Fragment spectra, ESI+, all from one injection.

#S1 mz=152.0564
50.9421 : 14
53.0125 : 100 <C2HN2+ loss of C3H5N3O>
54.0170 : 22
55.0279 : 60 <C2H3N2+ loss of C3H3N3O>
62.0131 : 7
65.0112 : 18
68.0228 : 48
69.0190 : 36
What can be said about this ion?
Composition C5H6N5O+; not identified further. (p = 1.00). It comes off at 0.4 min.

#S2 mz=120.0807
50.0008 : 46 <C3N+ loss of C5H10>
51.0097 : 100
52.0116 : 5
52.9885 : 2
60.9903 : 5
61.9971 : 10
63.0062 : 12
65.0190 : 6
72.9866 : 5
89.0112 : 5
What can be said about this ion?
Composition C8H10N+; not identified further. (p = 0.99). It comes off at 1.2 min.

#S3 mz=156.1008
50.0150 : 6
51.0224 : 100 <C4H3+>
52.0302 : 24
53.0375 : 19 <C4H5+>
54.0310 : 23
55.0176 : 9 <C3H3O+>
55.0510 : 3
55.9322 : 28
56.0487 : 22 <C3H6N+>
60.9855 : 17
61.9801 : 9
62.0131 : 4
64.0206 : 22
65.0389 : 14 <C5H5+ loss of C3H9NO2>
68.0497 : 21 <C4H6N+ loss of C4H8O2>
70.0682 : 35
71.0674 : 11
77.0373 : 12 <C6H5+ loss of C2H9NO2>
78.0324 : 8 <C5H4N+ loss of C3H10O2>
96.0424 : 19
126.0474 : 16
What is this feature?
Composition C8H14NO2+; not identified further. (p = 0.98). It comes off at 0.9 min.

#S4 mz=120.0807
50.0025 : 74 <C3N+ loss of C5H10>
51.0090 : 100
52.0023 : 4
52.0153 : 7
55.0035 : 4
61.9972 : 3
63.0058 : 9
65.0197 : 11
75.0024 : 13
Which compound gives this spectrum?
Composition C8H10N+; not identified further. (p = 0.99). It comes off at 1.2 min.

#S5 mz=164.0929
51.0234 : 48 <C4H3+>
52.0179 : 4 <C3H2N+>
53.0151 : 11
53.0401 : 17
54.0217 : 22
58.9933 : 31
60.9856 : 20
65.0126 : 100 <C3HN2+ loss of C4H9N3>
65.0384 : 19
66.0207 : 35
68.0113 : 30
68.0511 : 9
75.0063 : 19
77.0137 : 14 <C4HN2+ loss of C3H9N3>
77.0414 : 13
79.0358 : 4
92.0220 : 13
93.0303 : 52
103.0502 : 8
Annotation?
Ion C7H10N5+, likely [M+H]+ of C7H9N5; structure open. (p = 0.93). It comes off at 0.7 min.
Chance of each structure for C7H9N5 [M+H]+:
6-dimethylaminopurine, CN(C)c1ncnc2nc[nH]c12 0.16
CN1N=NNN1c1ccccc1 0.04
CN1N=N[N-][NH+]1c1ccccc1 0.03
not listed 0.77

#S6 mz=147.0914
50.0148 : 11
51.0227 : 100 <C4H3+ loss of C5H8N2>
52.0165 : 9 <C3H2N+ loss of C6H9N>
52.0298 : 7
53.0360 : 2
63.0219 : 2
63.0906 : 2
64.0233 : 6
65.0398 : 13 <C5H5+ loss of C4H6N2>
66.0438 : 2
74.0181 : 2
75.0214 : 2
76.0286 : 6
77.0374 : 35 <C6H5+ loss of C3H6N2>
78.0336 : 12 <C5H4N+ loss of C4H7N>
91.0524 : 3
103.0435 : 2
104.0499 : 11 <C7H6N+ loss of C2H5N>
114.0357 : 3
131.0625 : 2
Annotation?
Composition C9H11N2+; not identified further. (p = 1.00). It comes off at 0.9 min.

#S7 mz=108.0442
50.0137 : 85
51.0217 : 98 <C4H3+ loss of C2H3NO>
51.9755 : 4
52.0156 : 21
53.0014 : 26 <C3HO+ loss of C3H5N>
53.9355 : 32
55.9344 : 19
61.0065 : 100
62.0129 : 47
62.9449 : 17
What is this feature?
Composition C6H6NO+; not identified further. Possibly formed in the source. (p = 0.98). It comes off at 0.7 min.

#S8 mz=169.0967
53.0387 : 17 <C4H5+>
54.0331 : 7 <C3H4N+>
56.9397 : 9
65.0364 : 23
66.0329 : 4 <C4H4N+>
70.0640 : 100 <C4H8N+ loss of C4H5NO2>
110.8994 : 16
What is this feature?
Ion C8H13N2O2+, likely [M+H]+ of C8H12N2O2; structure open. (p = 0.91). It comes off at 0.6 min.

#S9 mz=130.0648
50.0150 : 29
50.0753 : 2
51.0225 : 100 <C4H3+ loss of C5H5N>
52.0280 : 6
53.0360 : 5
62.0132 : 5
63.0228 : 10 <C5H3+ loss of C4H5N>
74.0149 : 27
75.0184 : 3
76.0255 : 3
77.0387 : 2 <C6H5+ phenyl>
87.0201 : 2
89.0349 : 2
What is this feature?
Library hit: Quinoline; C9H7N; [M+H]+; c1ccc2ncccc2c1. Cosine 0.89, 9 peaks. It comes off at 1.3 min.

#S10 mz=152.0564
53.0131 : 100 <C2HN2+ loss of C3H5N3O>
53.0359 : 12
54.0194 : 4
55.0295 : 13 <C2H3N2+ loss of C3H3N3O>
55.9344 : 4
65.0126 : 6 <C3HN2+ loss of C2H5N3O>
68.0227 : 5
80.0474 : 18
139.9037 : 6
What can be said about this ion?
Composition C5H6N5O+; not identified further. (p = 0.99). It comes off at 0.4 min.

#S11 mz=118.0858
55.9352 : 31
58.0644 : 100 <C3H8N+ loss of C2H4O2>
63.9255 : 5
64.9255 : 20
Best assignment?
Composition C5H12NO2+; not identified further. (p = 0.99). It comes off at 0.2 min.

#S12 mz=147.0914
50.0145 : 7
51.0225 : 100 <C4H3+ loss of C5H8N2>
52.0308 : 5
53.0388 : 4 <C4H5+ loss of C5H6N2>
54.0321 : 3
55.0407 : 2
62.0142 : 9
63.0216 : 8 <C5H3+ loss of C4H8N2>
64.0285 : 4
65.0365 : 5
77.0382 : 36 <C6H5+ loss of C3H6N2>
78.0408 : 12
79.0297 : 5 <C4H3N2+ loss of C5H8>
80.0472 : 1
89.0386 : 7 <C7H5+ loss of C2H6N2>
90.0313 : 1
102.0293 : 2
104.0481 : 22 <C7H6N+ loss of C2H5N>
131.0595 : 4
Which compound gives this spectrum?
Composition C9H11N2+; not identified further. (p = 1.00). It comes off at 0.9 min.

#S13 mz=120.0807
50.0034 : 100 <C3N+ loss of C5H10>
51.0115 : 72
64.0064 : 18
65.0219 : 13
73.9980 : 36
75.0014 : 15
Which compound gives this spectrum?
Composition C8H10N+; not identified further. (p = 0.99). It comes off at 1.2 min.

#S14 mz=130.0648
50.0145 : 48
51.0224 : 100 <C4H3+ loss of C5H5N>
52.0280 : 7
61.0057 : 2
62.0131 : 2
63.0230 : 6 <C5H3+ loss of C4H5N>
64.0306 : 3
74.0138 : 12
75.0242 : 4
76.0307 : 2
77.0398 : 5 <C6H5+ phenyl>
Annotation?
Neutral formula C9H7N ([M+H]+); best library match Quinoline, SMILES c1ccc2ncccc2c1. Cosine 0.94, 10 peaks. It comes off at 1.3 min.

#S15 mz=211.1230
51.0225 : 12 <C4H3+>
75.0092 : 7
75.0218 : 9
76.0263 : 9
77.0387 : 30 <C6H5+>
88.0312 : 13
89.0362 : 23
101.0367 : 16 <C8H5+>
102.0432 : 17
104.0444 : 6
113.0409 : 10
114.0464 : 5
115.0535 : 46 <C9H7+ loss of C5H8N2>
117.0548 : 6
126.0427 : 19
127.0534 : 100 <C10H7+ loss of C4H8N2>
128.0527 : 53
129.0549 : 25
130.0633 : 10 <C9H8N+ loss of C5H7N>
139.0500 : 7
140.0504 : 29 <C10H6N+ loss of C4H9N>
141.0538 : 11
152.0466 : 20
153.0550 : 7
154.0632 : 64 <C11H8N+ loss of C3H7N>
155.0700 : 14
179.0562 : 15
181.0720 : 7
Annotation?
Ion C14H15N2+, likely [M+H]+ of C14H14N2; structure open. (p = 0.95). It comes off at 1.3 min.
Chance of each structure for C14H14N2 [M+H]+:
1-propyl-9H-pyrido[3,4-b]indole, CCCc1nccc2c1[nH]c1ccccc12 0.41
not listed 0.59

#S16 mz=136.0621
53.0025 : 9
53.0137 : 22 <C2HN2+ loss of C3H5N3>
55.0279 : 3
55.9350 : 18
63.0201 : 16
65.0142 : 100 <C3HN2+ loss of C2H5N3>
66.0191 : 13
77.0141 : 15 <C4HN2+ loss of CH5N3>
77.0363 : 19
Best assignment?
Composition C5H6N5+; not identified further. (p = 1.00). It comes off at 0.5 min.

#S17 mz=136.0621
52.0157 : 11
53.0126 : 8 <C2HN2+ loss of C3H5N3>
55.0296 : 23 <C2H3N2+ loss of C3H3N3>
55.9338 : 14
65.0129 : 100 <C3HN2+ loss of C2H5N3>
66.0215 : 12
67.0258 : 5
77.0121 : 14 <C4HN2+ loss of CH5N3>
92.0234 : 11 <C4H2N3+ loss of CH4N2>
94.0669 : 7
What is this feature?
[M+H]+ of C5H5N5. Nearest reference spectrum Adenine, Nc1nc[nH]c2ncnc1-2; the fit is partial, so an isomer is as likely. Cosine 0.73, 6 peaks. It comes off at 0.5 min.

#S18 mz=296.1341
55.0178 : 24 <C3H3O+>
55.0411 : 16
57.0339 : 39 <C3H5O+>
69.0465 : 10
70.0347 : 14
71.0124 : 27 <C3H3O2+>
71.0597 : 34 <C3H7N2+>
79.0298 : 10 <C4H3N2+>
82.0403 : 17 <C3H4N3+>
84.0611 : 13
89.0349 : 10 <C2H5N2O2+>
91.0263 : 9
92.0257 : 10
93.0316 : 33
93.0436 : 10 <C5H5N2+>
94.0442 : 21
107.0311 : 9
108.0434 : 46 <C6H6NO+>
119.0306 : 33
120.0430 : 100 <C7H6NO+>
121.0509 : 52 <C5H5N4+>
122.0546 : 42
123.0649 : 34
135.0658 : 10
137.0773 : 15
148.0567 : 19
149.0683 : 12
164.0913 : 45
Annotation?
[M+H]+ of C12H17N5O4: N6,N6-Dimethyladenosine, CN(C)c1ncnc2c1ncn2C1OC(CO)C(O)C1O. (p = 1.00). It comes off at 0.7 min.
Chance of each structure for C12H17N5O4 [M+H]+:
N6,N6-Dimethyladenosine, CN(C)c1ncnc2c1ncn2C1OC(CO)C(O)C1O 1.00
not listed 0.00

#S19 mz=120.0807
50.0013 : 30 <C3N+ loss of C5H10>
51.0088 : 100
52.0100 : 5
63.0052 : 1
65.0190 : 1
73.9961 : 17
79.0186 : 5
Best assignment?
Composition C8H10N+; not identified further. (p = 0.99). It comes off at 1.2 min.

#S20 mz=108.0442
50.0157 : 100
51.0090 : 15
51.0225 : 22 <C4H3+ loss of C2H3NO>
52.0210 : 45
53.9983 : 23 <C2NO+ loss of C4H6>
54.0423 : 9
61.0043 : 10
62.0135 : 14
63.0163 : 14
67.0394 : 4
75.0099 : 24
Which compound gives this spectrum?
Ion C6H6NO+, likely [M+H]+ of C6H5NO; structure open. (p = 0.94). It comes off at 0.3 min.
Chance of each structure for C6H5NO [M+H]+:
5-methylidenepyridin-2-one, C=C1C=CC(=O)N=C1 0.08
3-methylidenepyridin-2-one, C=C1C=CC=NC1=O 0.04
1,4-benzoquinone imine, N=C1C=CC(=O)C=C1 0.03
not listed 0.85

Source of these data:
Source: Antarctic bacteria
Mass spectrometer: Agilent QTOF
Preparation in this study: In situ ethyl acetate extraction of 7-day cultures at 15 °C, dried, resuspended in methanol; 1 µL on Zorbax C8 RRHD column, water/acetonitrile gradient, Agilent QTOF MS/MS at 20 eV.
Run details: medium: M2; treatment: sodium nitroprusside (SNP)
Data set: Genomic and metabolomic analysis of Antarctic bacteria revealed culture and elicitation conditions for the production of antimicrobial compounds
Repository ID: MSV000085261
